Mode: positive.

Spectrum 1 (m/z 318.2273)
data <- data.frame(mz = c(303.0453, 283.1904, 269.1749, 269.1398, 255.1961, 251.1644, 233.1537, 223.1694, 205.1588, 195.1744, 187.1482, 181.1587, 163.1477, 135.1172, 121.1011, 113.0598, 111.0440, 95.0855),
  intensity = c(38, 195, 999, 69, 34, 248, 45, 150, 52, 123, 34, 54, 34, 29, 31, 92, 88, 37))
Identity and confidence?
Ion C16H32NO5+, likely [M+NH4]+ of C16H28O5; structure open. Retention 18.4 min.
Annotated peaks: 111.0440 C6H7O2+; 113.0598 C6H9O2+; 181.1587 C12H21O+ loss of C4H11NO4; 195.1744 C13H23O+ loss of C3H9NO4; 205.1588 C14H21O+ loss of C2H11NO4; 223.1694 C14H23O2+ loss of C2H9NO3; 233.1537 C15H21O2+ loss of CH11NO3; 251.1644 C15H23O3+ loss of CH9NO2; 269.1749 C15H25O4+ loss of CH7NO; 283.1904 C16H27O4+ loss of H2O + NH3

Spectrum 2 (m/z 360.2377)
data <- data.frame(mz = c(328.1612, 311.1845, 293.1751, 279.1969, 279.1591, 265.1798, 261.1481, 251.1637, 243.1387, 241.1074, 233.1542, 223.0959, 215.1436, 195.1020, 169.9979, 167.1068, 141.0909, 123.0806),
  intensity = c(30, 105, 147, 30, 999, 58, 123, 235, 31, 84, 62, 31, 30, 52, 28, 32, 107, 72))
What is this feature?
Ion C18H34NO6+, likely [M+NH4]+ of C18H30O6; structure open. Retention 18.5 min.
Annotated peaks: 123.0806 C8H11O+; 141.0909 C8H13O2+; 195.1020 C11H15O3+ loss of C7H19NO3; 233.1542 C15H21O2+ loss of C3H13NO4; 251.1637 C15H23O3+ loss of C3H11NO3; 261.1481 C16H21O3+ loss of C2H13NO3; 265.1798 C16H25O3+ loss of C2H9NO3; 279.1591 C16H23O4+ loss of C2H11NO2; 293.1751 C17H25O4+ loss of CH9NO2; 311.1845 C17H27O5+ loss of CH7NO

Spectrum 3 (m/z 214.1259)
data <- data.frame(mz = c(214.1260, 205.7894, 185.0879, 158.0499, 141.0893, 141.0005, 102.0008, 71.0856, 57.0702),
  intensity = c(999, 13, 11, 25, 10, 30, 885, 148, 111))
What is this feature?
Best structure, with high confidence: Octhilinone, CCCCCCCCn1sccc1=O (C11H19NOS, [M+H]+). Retention 18.5 min.
Annotated peaks: 57.0702 C4H9+ (piece *CCCC); 71.0856 C5H11+ (piece *CCCCC); 102.0008 C3H4NOS+ loss of C8H16; 214.1260 C11H20NOS+ (precursor)
Ranked candidates for C11H19NOS [M+H]+: Octhilinone, CCCCCCCCn1sccc1=O, p=0.97; not listed, p=0.03

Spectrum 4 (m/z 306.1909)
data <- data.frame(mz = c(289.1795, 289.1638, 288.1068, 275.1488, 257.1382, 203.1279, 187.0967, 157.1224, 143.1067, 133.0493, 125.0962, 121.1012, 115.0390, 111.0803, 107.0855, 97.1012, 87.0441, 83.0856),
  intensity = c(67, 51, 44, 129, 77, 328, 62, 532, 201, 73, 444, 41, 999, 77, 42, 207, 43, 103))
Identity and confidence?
Ion C14H28NO6+, likely [M+NH4]+ of C14H24O6; structure open. Retention 18.5 min.
Annotated peaks: 83.0856 C6H11+; 87.0441 C4H7O2+; 97.1012 C7H13+; 107.0855 C8H11+ loss of C6H17NO6; 111.0803 C7H11O+ loss of C7H17NO5; 115.0390 C5H7O3+ loss of C9H21NO3; 121.1012 C9H13+ loss of C5H15NO6; 125.0962 C8H13O+ loss of C6H15NO5; 133.0493 C5H9O4+ loss of C9H19NO2; 143.1067 C8H15O2+ loss of C6H13NO4; 157.1224 C9H17O2+ loss of C5H11NO4; 187.0967 C9H15O4+ loss of C5H13NO2; 203.1279 C10H19O4+ loss of C4H9NO2; 257.1382 C13H21O5+ loss of CH7NO; 275.1488 C13H23O6+ loss of CH5N; 289.1638 C14H25O6+ loss of NH3

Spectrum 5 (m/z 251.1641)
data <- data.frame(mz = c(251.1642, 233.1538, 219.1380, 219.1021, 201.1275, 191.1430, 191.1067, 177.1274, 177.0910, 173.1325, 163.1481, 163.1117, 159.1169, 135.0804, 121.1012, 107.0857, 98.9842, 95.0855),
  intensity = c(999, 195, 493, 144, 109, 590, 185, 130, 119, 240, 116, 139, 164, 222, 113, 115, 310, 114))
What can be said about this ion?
Ion formula C15H23O3+; adduct and structure open. Co-elutes with scan 2, which gives this ion as a fragment: possibly formed in the source. Retention 18.5 min.
Annotated peaks: 95.0855 C7H11+ loss of C8H12O3; 107.0857 C8H11+ loss of C7H12O3; 121.1012 C9H13+ loss of C6H10O3; 135.0804 C9H11O+ loss of C6H12O2; 159.1169 C12H15+ loss of C3H8O3; 163.1117 C11H15O+ loss of C4H8O2; 163.1481 C12H19+ loss of C3H4O3; 173.1325 C13H17+ loss of C2H6O3; 177.0910 C11H13O2+ loss of C4H10O; 177.1274 C12H17O+ loss of C3H6O2; 191.1067 C12H15O2+ loss of C3H8O; 191.1430 C13H19O+ loss of C2H4O2; 201.1275 C14H17O+ loss of CH6O2; 219.1380 C14H19O2+ loss of CH4O; 233.1538 C15H21O2+ loss of H2O; 251.1642 C15H23O3+ (precursor)

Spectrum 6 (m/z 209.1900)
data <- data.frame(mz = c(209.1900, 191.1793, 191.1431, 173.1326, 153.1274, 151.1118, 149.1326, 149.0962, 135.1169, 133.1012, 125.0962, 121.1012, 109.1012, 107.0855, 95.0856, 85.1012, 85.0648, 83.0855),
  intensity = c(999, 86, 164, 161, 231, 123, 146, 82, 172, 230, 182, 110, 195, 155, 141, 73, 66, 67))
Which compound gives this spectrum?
Ion formula C14H25O+; adduct and structure open. Retention 18.5 min.
Annotated peaks: 83.0855 C6H11+ loss of C8H14O; 85.0648 C5H9O+ loss of C9H16; 85.1012 C6H13+ loss of C8H12O; 95.0856 C7H11+ loss of C7H14O; 107.0855 C8H11+ loss of C6H14O; 109.1012 C8H13+ loss of C6H12O; 121.1012 C9H13+ loss of C5H12O; 125.0962 C8H13O+ loss of C6H12; 135.1169 C10H15+ loss of C4H10O; 149.1326 C11H17+ loss of C3H8O; 151.1118 C10H15O+ loss of C4H10; 153.1274 C10H17O+ loss of C4H8; 191.1793 C14H23+ loss of H2O; 209.1900 C14H25O+ (precursor)

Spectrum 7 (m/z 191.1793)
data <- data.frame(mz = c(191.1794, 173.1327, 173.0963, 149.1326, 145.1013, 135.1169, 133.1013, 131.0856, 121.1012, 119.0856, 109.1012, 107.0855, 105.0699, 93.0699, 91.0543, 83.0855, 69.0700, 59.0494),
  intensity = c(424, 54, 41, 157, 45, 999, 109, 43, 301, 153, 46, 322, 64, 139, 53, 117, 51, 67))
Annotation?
Ion formula C14H23+; adduct and structure open. Retention 18.6 min.
Annotated peaks: 69.0700 C5H9+ loss of C9H14; 83.0855 C6H11+ loss of C8H12; 91.0543 C7H7+ loss of C7H16; 93.0699 C7H9+ loss of C7H14; 105.0699 C8H9+ loss of C6H14; 107.0855 C8H11+ loss of C6H12; 109.1012 C8H13+ loss of C6H10; 119.0856 C9H11+ loss of C5H12; 121.1012 C9H13+ loss of C5H10; 133.1013 C10H13+ loss of C4H10; 135.1169 C10H15+ loss of C4H8; 149.1326 C11H17+ loss of C3H6; 191.1794 C14H23+ (precursor)
Ranked candidates for C14H24O [M+H-H2O]+: CC(C)=CC1(O)C2(C)CCC(C2)C1(C)C, p=0.08; 2-methyl-4-(2,6,6-trimethylcyclohexen-1-yl)but-3-en-2-ol, CC1=C(C=CC(C)(C)O)C(C)(C)CCC1, p=0.04; 1,2,3,3,5,6-hexamethylbicyclo[2.2.2]oct-5-en-2-ol, CC1=C(C)C2(C)CCC1C(C)(C)C2(C)O, p=0.03; not listed, p=0.85

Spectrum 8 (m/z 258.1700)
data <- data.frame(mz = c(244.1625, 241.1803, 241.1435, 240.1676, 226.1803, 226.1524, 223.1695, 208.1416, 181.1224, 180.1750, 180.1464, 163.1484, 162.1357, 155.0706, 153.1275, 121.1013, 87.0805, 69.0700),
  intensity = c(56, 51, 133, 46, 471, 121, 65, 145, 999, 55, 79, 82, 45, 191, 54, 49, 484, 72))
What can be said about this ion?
Ion C13H24NO4+, likely [M+NH4]+ of C13H20O4; structure open. Retention 18.6 min.
Annotated peaks: 69.0700 C5H9+ loss of C8H15NO4; 87.0805 C5H11O+ loss of C8H13NO3; 121.1013 C9H13+ loss of C4H11NO4; 153.1275 C10H17O+ loss of C3H7NO3; 155.0706 C8H11O3+ loss of C5H13NO; 163.1484 C12H19+ loss of CH5NO4; 180.1750 C12H22N+ loss of CH2O4; 181.1224 C11H17O2+ loss of C2H7NO2; 241.1435 C13H21O4+ loss of NH3

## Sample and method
Source given for the study: environmental samples
Material: algae extract 5% in marine DOM
Extract: PPL solid-phase extraction
Method: laboratory 24
Title: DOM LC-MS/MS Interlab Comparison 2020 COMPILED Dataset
